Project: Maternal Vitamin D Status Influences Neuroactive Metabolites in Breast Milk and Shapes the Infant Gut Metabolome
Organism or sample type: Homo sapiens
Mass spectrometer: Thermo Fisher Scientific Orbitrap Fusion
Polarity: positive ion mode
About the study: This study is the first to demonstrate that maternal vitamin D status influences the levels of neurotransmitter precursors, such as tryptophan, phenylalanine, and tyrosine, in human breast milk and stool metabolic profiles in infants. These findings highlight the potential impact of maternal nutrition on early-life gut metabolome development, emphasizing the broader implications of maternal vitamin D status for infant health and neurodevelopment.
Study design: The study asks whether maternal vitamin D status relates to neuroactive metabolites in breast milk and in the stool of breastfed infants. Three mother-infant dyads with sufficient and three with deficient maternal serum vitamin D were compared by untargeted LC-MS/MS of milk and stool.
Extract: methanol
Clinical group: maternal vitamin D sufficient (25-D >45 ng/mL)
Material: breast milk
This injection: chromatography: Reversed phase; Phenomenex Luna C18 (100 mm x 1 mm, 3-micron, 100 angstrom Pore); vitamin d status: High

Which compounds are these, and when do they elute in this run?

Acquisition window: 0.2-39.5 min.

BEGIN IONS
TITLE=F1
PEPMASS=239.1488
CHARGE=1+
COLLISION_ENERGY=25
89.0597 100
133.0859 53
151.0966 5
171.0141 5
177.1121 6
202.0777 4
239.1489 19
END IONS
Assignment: The ion is C10H23O6+. Likely class: Organooxygen compounds. May be an in-source fragment. Estimated probability 1.00. It comes off at 10.32 min.
Assigned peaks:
- 89.0597 = C4H9O2+
- 133.0859 = C6H13O3+
- 151.0966 = C6H15O4+ (loss of C4H8O2)
- 177.1121 = C8H17O4+ (loss of C2H6O2)
- 239.1489 = C10H23O6+ (precursor)

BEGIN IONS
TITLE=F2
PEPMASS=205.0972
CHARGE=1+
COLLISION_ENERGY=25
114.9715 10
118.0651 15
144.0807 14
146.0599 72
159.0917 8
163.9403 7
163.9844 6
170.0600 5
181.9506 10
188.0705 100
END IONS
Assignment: [M+H]+ of Tryptophan (C11H12N2O2); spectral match. NC(Cc1c[nH]c2ccccc12)C(=O)O The spectrum does not separate it from O=C(O)CNCc1c[nH]c2ccccc12. Class: Organoheterocyclic compounds > Indoles and derivatives. It comes off at 9.53 min.
Assigned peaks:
- 118.0651 = C8H8N+ (loss of C3H5NO2)
- 144.0807 = C10H10N+ (loss of CH3NO2)
- 146.0599 = C9H8NO+ (loss of C2H5NO)
- 159.0917 = C10H11N2+ (loss of CH2O2)
- 170.0600 = C11H8NO+ (loss of H2O + NH3)
- 188.0705 = C11H10NO2+ (loss of NH3)

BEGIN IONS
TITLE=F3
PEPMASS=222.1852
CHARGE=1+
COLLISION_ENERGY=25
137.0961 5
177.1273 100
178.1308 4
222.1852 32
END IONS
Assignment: The ion is C14H24NO+. Estimated probability 0.99. It comes off at 12.93 min.
Assigned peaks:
- 137.0961 = C9H13O+ (loss of C5H11N)
- 177.1273 = C12H17O+ (loss of C2H7N)
- 222.1852 = C14H24NO+ (precursor)

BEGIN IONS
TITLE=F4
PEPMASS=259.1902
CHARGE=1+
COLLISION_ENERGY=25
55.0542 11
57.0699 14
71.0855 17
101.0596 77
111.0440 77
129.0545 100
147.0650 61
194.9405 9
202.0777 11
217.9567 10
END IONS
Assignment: The ion is C14H27O4+. Likely class: Fatty Acyls. Estimated probability 1.00. It comes off at 11.23 min.
Assigned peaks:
- 55.0542 = C4H7+
- 57.0699 = C4H9+
- 71.0855 = C5H11+
- 101.0596 = C5H9O2+
- 111.0440 = C6H7O2+
- 129.0545 = C6H9O3+
- 147.0650 = C6H11O4+

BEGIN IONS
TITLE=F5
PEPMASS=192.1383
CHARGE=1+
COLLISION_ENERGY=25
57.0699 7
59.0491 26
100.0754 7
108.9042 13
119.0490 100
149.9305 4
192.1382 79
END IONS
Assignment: The ion is C12H18NO+. Likely class: Benzene and substituted derivatives. Estimated probability 1.00. It comes off at 17.69 min.
Assigned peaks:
- 57.0699 = C4H9+
- 59.0491 = C3H7O+
- 100.0754 = C5H10NO+ (loss of C7H8)
- 119.0490 = C8H7O+ (loss of C4H11N)
- 192.1382 = C12H18NO+ (precursor)

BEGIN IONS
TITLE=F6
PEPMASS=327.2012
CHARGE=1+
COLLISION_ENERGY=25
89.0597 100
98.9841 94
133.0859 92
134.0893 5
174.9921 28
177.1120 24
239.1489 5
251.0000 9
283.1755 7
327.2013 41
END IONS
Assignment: C14H30O8, seen as [M+H]+; assigned to heptaethylene glycol, OCCOCCOCCOCCOCCOCCOCCO. Likely class: Organooxygen compounds. Estimated probability 0.93. It comes off at 11.30 min.
Assigned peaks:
- 89.0597 = C4H9O2+
- 133.0859 = C6H13O3+
- 177.1120 = C8H17O4+
- 239.1489 = C10H23O6+ (loss of C4H8O2)
- 283.1755 = C12H27O7+ (loss of C2H4O)
- 327.2013 = C14H31O8+ (precursor)
Chance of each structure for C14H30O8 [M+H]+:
- heptaethylene glycol, OCCOCCOCCOCCOCCOCCOCCO: 0.93
- not listed: 0.07

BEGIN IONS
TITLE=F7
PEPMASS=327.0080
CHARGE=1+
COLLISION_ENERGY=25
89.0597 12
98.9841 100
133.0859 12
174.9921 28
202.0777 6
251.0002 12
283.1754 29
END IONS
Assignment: The ion is C9H19Cl3O4P+. Likely class: Organic phosphoric acids and derivatives. Estimated probability 0.98. It comes off at 10.88 min.
Chance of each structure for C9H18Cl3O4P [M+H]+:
- Tris(1-chloro-2-propyl)phosphate, CC(CCl)OP(=O)(OC(C)CCl)OC(C)CCl: 0.28
- bis(1-chloropropan-2-yl) 2-chloropropyl phosphate, CC(Cl)COP(=O)(OC(C)CCl)OC(C)CCl: 0.05
- Tris(2-chloropropyl) phosphate, CC(Cl)COP(=O)(OCC(C)Cl)OCC(C)Cl: 0.04
- not listed: 0.63

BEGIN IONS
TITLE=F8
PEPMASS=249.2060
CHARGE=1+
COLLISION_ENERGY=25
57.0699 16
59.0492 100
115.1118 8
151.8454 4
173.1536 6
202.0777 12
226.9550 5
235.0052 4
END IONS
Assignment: Ion C13H29O4+, likely [M+H]+ of C13H28O4; structure open. Likely class: Organooxygen compounds. Estimated probability 0.97. It comes off at 18.45 min.
Assigned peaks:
- 57.0699 = C4H9+
- 59.0492 = C3H7O+
- 115.1118 = C7H15O+
- 173.1536 = C10H21O2+ (loss of C3H8O2)
Chance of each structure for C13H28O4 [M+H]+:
- Tri(propylene glycol) butyl ether, CCCCOCC(C)OCC(C)OCC(C)O: 0.11
- 2-[2-(2-butoxypropoxy)propoxy]propan-1-ol, CCCCOC(C)COC(C)COC(C)CO: 0.04
- 3-[3-(3-butoxypropoxy)propoxy]propan-1-ol, CCCCOCCCOCCCOCCCO: 0.03
- not listed: 0.82

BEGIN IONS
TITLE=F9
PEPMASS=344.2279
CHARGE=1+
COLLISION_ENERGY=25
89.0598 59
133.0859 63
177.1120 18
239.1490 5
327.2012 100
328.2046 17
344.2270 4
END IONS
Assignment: C14H30O8, seen as [M+NH4]+; assigned to heptaethylene glycol, OCCOCCOCCOCCOCCOCCOCCO. Likely class: Organooxygen compounds. Estimated probability 0.95. It comes off at 11.29 min.
Assigned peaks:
- 89.0598 = C4H9O2+
- 133.0859 = C6H13O3+
- 177.1120 = C8H17O4+
- 239.1490 = C10H23O6+
- 327.2012 = C14H31O8+ (loss of NH3)
- 344.2270 = C14H34NO8+ (precursor)
Chance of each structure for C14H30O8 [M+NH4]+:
- heptaethylene glycol, OCCOCCOCCOCCOCCOCCOCCO: 0.95
- not listed: 0.05

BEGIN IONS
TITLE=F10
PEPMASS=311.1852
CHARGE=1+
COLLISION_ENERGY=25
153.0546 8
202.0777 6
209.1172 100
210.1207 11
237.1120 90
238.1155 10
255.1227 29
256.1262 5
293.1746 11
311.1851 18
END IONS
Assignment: Tentative composition C17H27O5+. Estimated probability 0.83. It comes off at 19.54 min.
Assigned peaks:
- 153.0546 = C8H9O3+
- 209.1172 = C12H17O3+
- 237.1120 = C13H17O4+ (loss of C4H10O)
- 255.1227 = C13H19O5+ (loss of C4H8)
- 293.1746 = C17H25O4+ (loss of H2O)
- 311.1851 = C17H27O5+ (precursor)

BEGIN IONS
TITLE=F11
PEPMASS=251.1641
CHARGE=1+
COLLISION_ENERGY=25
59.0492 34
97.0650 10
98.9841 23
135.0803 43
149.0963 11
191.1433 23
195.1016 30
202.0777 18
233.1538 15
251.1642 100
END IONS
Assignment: The ion is C15H23O3+. Estimated probability 1.00. It comes off at 15.21 min.
Assigned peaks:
- 59.0492 = C3H7O+
- 97.0650 = C6H9O+
- 135.0803 = C9H11O+
- 149.0963 = C10H13O+
- 191.1433 = C13H19O+ (loss of C2H4O2)
- 195.1016 = C11H15O3+ (loss of C4H8)
- 233.1538 = C15H21O2+ (loss of H2O)
- 251.1642 = C15H23O3+ (precursor)

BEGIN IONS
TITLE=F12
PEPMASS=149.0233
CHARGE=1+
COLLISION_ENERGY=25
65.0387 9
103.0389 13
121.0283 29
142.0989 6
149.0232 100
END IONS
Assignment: The ion is C8H5O3+. Estimated probability 1.00. It comes off at 19.20 min.
Assigned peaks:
- 65.0387 = C5H5+ (loss of C3O3)
- 121.0283 = C7H5O2+ (loss of CO)
- 149.0232 = C8H5O3+ (precursor)

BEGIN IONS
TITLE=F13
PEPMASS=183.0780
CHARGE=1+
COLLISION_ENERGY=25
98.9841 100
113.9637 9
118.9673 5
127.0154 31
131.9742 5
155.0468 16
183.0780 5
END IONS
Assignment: C6H15O4P, seen as [M+H]+; assigned to Triethyl phosphate, CCOP(=O)(OCC)OCC. Likely class: Organic phosphoric acids and derivatives. Estimated probability 0.97. It comes off at 14.62 min.
Assigned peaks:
- 98.9841 = H4O4P+ (loss of C6H12)
- 127.0154 = C2H8O4P+ (loss of C4H8)
- 155.0468 = C4H12O4P+ (loss of C2H4)
- 183.0780 = C6H16O4P+ (precursor)
Chance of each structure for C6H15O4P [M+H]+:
- Triethyl phosphate, CCOP(=O)(OCC)OCC: 0.97
- not listed: 0.03

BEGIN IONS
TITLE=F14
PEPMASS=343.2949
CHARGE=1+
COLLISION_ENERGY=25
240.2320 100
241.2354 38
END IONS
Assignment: The ion is C19H39N2O3+. Likely class: Carboxylic acids and derivatives. Estimated probability 1.00. It comes off at 17.65 min.
Assigned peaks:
- 240.2320 = C15H30NO+

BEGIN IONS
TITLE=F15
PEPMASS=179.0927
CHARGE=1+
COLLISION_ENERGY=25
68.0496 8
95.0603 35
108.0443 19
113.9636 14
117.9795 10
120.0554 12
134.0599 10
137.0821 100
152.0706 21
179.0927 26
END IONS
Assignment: The ion is C8H11N4O+. Estimated probability 0.95. It comes off at 7.30 min.
Assigned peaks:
- 68.0496 = C4H6N+
- 95.0603 = C5H7N2+ (loss of C3H4N2O)
- 108.0443 = C6H6NO+ (loss of C2H5N3)
- 120.0554 = C6H6N3+ (loss of C2H5NO)
- 137.0821 = C6H9N4+ (loss of C2H2O)
- 179.0927 = C8H11N4O+ (precursor)

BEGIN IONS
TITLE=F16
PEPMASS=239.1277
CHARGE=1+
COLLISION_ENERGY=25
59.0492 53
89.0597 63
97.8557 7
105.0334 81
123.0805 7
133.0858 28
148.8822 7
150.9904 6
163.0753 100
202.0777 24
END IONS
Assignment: Ion C13H19O4+, likely [M+H]+ of C13H18O4; structure open. Estimated probability 0.94. It comes off at 17.24 min.
Assigned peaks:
- 59.0492 = C3H7O+
- 89.0597 = C4H9O2+
- 105.0334 = C7H5O+
- 123.0805 = C8H11O+
- 133.0858 = C6H13O3+
- 163.0753 = C10H11O2+ (loss of C3H8O2)
Chance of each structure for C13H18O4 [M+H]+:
- 2-[2-(2-methoxyethoxy)ethoxy]-1-phenylethanone, COCCOCCOCC(=O)c1ccccc1: 0.14
- 1-(2-hydroxypropoxy)propan-2-yl benzoate, CC(O)COCC(C)OC(=O)c1ccccc1: 0.09
- not listed: 0.77

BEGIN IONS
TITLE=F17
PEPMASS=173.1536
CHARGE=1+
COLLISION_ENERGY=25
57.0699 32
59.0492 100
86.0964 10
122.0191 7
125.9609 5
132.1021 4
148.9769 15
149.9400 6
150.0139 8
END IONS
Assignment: The ion is C10H21O2+. Estimated probability 0.99. It comes off at 16.91 min.
Assigned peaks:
- 57.0699 = C4H9+
- 59.0492 = C3H7O+
Chance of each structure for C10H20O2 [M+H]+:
- Heptanal propyleneglycol acetal, CCCCCCC1OCC(C)O1: 0.10
- not listed: 0.90

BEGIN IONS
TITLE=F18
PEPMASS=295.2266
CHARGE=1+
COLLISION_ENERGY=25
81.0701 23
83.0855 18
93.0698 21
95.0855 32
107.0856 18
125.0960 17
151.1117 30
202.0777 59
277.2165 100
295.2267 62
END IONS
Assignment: Ion C18H31O3+, likely [M+H]+ of C18H30O3; structure open. Estimated probability 0.97. It comes off at 16.62 min.
Assigned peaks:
- 81.0701 = C6H9+
- 83.0855 = C6H11+
- 93.0698 = C7H9+
- 95.0855 = C7H11+
- 107.0856 = C8H11+
- 125.0960 = C8H13O+
- 151.1117 = C10H15O+
- 277.2165 = C18H29O2+ (loss of H2O)
- 295.2267 = C18H31O3+ (precursor)

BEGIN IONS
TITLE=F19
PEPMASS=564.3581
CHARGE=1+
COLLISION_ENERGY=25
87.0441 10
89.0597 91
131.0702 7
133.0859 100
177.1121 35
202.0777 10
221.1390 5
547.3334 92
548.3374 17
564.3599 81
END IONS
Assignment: C24H50O13, [M+NH4]+: dodecaethylene glycol or an isomer (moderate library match). OCCOCCOCCOCCOCCOCCOCCOCCOCCOCCOCCOCCO. It comes off at 12.55 min.
Assigned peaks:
- 87.0441 = C4H7O2+
- 89.0597 = C4H9O2+
- 131.0702 = C6H11O3+
- 133.0859 = C6H13O3+
- 177.1121 = C8H17O4+
- 221.1390 = C10H21O5+
- 547.3334 = C24H51O13+ (loss of NH3)
- 564.3599 = C24H54NO13+ (precursor)

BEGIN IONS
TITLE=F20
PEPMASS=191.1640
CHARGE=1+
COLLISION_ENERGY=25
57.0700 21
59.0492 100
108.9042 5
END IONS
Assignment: Ion C10H23O3+, likely [M+H]+ of C10H22O3; structure open. Likely class: Organooxygen compounds. Estimated probability 0.99. It comes off at 16.92 min.
Assigned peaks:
- 57.0700 = C4H9+
- 59.0492 = C3H7O+

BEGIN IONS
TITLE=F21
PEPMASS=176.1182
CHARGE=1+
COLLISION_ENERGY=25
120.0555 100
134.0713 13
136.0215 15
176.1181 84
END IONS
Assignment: The ion is C10H14N3+. Estimated probability 1.00. It comes off at 18.08 min.
Assigned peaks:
- 120.0555 = C6H6N3+ (loss of C4H8)
- 134.0713 = C7H8N3+ (loss of C3H6)
- 176.1181 = C10H14N3+ (precursor)

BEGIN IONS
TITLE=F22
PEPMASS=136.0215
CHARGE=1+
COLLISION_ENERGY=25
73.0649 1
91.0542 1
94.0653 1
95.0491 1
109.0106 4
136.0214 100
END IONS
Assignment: The ion is C7H6NS+. Likely class: Benzothiazoles. Estimated probability 0.97. It comes off at 18.27 min.
Assigned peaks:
- 109.0106 = C6H5S+ (loss of HCN)
- 136.0214 = C7H6NS+ (precursor)

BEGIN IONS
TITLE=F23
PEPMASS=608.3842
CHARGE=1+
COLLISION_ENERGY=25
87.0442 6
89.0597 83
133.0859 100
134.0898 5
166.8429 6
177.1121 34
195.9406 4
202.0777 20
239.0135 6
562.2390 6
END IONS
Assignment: C26H54O14, seen as [M+NH4]+; assigned to HO-PEG13-OH, OCCOCCOCCOCCOCCOCCOCCOCCOCCOCCOCCOCCOCCO. Likely class: Organooxygen compounds. Estimated probability 0.95. It comes off at 12.73 min.
Assigned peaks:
- 87.0442 = C4H7O2+
- 89.0597 = C4H9O2+
- 133.0859 = C6H13O3+
- 177.1121 = C8H17O4+
Chance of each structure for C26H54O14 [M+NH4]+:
- HO-PEG13-OH, OCCOCCOCCOCCOCCOCCOCCOCCOCCOCCOCCOCCOCCO: 0.95
- not listed: 0.05

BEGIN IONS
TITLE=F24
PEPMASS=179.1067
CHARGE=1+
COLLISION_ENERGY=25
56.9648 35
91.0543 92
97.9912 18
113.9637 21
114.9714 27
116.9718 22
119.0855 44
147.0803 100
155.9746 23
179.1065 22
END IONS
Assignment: The ion is C11H15O2+. Estimated probability 1.00. It comes off at 13.42 min.
Assigned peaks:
- 91.0543 = C7H7+ (loss of C4H8O2)
- 119.0855 = C9H11+ (loss of C2H4O2)
- 147.0803 = C10H11O+ (loss of CH4O)
- 179.1065 = C11H15O2+ (precursor)

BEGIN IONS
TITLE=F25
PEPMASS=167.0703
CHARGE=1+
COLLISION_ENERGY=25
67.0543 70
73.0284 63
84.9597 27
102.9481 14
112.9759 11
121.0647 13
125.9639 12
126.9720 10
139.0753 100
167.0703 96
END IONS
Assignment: The ion is C9H11O3+. Estimated probability 1.00. It comes off at 13.01 min.
Assigned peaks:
- 67.0543 = C5H7+
- 73.0284 = C3H5O2+ (loss of C6H6O)
- 121.0647 = C8H9O+ (loss of CH2O2)
- 139.0753 = C8H11O2+ (loss of CO)
- 167.0703 = C9H11O3+ (precursor)

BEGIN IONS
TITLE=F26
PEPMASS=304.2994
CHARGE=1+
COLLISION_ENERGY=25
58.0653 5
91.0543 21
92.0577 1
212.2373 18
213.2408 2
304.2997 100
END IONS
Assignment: Benzododecinium, CCCCCCCCCCCC[N+](C)(C)Cc1ccccc1 or a close isomer (C21H38N, [M]+). Likely class: Benzene and substituted derivatives. Estimated probability 0.96. It comes off at 17.16 min.
Assigned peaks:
- 58.0653 = C3H8N+
- 91.0543 = C7H7+
- 212.2373 = C14H30N+ (loss of C7H8)
- 304.2997 = C21H38N+ (precursor)
Chance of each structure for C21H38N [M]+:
- Benzododecinium, CCCCCCCCCCCC[N+](C)(C)Cc1ccccc1: 0.96
- not listed: 0.04

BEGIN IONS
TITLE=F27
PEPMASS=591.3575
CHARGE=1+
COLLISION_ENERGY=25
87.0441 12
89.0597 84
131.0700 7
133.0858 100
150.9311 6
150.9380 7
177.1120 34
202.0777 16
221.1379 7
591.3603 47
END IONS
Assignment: Tentative: HO-PEG13-OH (C26H54O14, [M+H]+), C(COCCOCCO)OCCOCCOCCOCCOCCOCCOCCOCCOCCOCCO, or a close isomer. It comes off at 12.73 min.
Assigned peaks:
- 87.0441 = C4H7O2+
- 89.0597 = C4H9O2+
- 131.0700 = C6H11O3+
- 133.0858 = C6H13O3+
- 177.1120 = C8H17O4+
- 221.1379 = C10H21O5+
- 591.3603 = C26H55O14+ (precursor)

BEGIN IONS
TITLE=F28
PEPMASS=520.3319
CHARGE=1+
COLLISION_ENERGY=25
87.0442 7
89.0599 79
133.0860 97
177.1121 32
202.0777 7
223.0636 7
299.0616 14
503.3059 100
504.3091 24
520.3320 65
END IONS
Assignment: [M+NH4]+ of C22H46O12. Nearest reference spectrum undecaethylene glycol, OCCOCCOCCOCCOCCOCCOCCOCCOCCOCCOCCO; the fit is partial, so an isomer is as likely. Compound class: Organic oxygen compounds / Organooxygen compounds. It comes off at 12.34 min.
Assigned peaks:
- 87.0442 = C4H7O2+
- 89.0599 = C4H9O2+
- 133.0860 = C6H13O3+
- 177.1121 = C8H17O4+
- 503.3059 = C22H47O12+ (loss of NH3)
- 520.3320 = C22H50NO12+ (precursor)

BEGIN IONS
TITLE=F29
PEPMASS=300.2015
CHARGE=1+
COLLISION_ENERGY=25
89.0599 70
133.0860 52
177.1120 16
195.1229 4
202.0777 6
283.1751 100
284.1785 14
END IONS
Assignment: C12H26O7, seen as [M+NH4]+; assigned to Hexaethylene glycol, OCCOCCOCCOCCOCCOCCO. Likely class: Organooxygen compounds. Estimated probability 0.93. It comes off at 10.89 min.
Assigned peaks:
- 89.0599 = C4H9O2+
- 133.0860 = C6H13O3+
- 195.1229 = C8H19O5+
- 283.1751 = C12H27O7+ (loss of NH3)
Chance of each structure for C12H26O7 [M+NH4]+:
- Hexaethylene glycol, OCCOCCOCCOCCOCCOCCO: 0.93
- not listed: 0.07
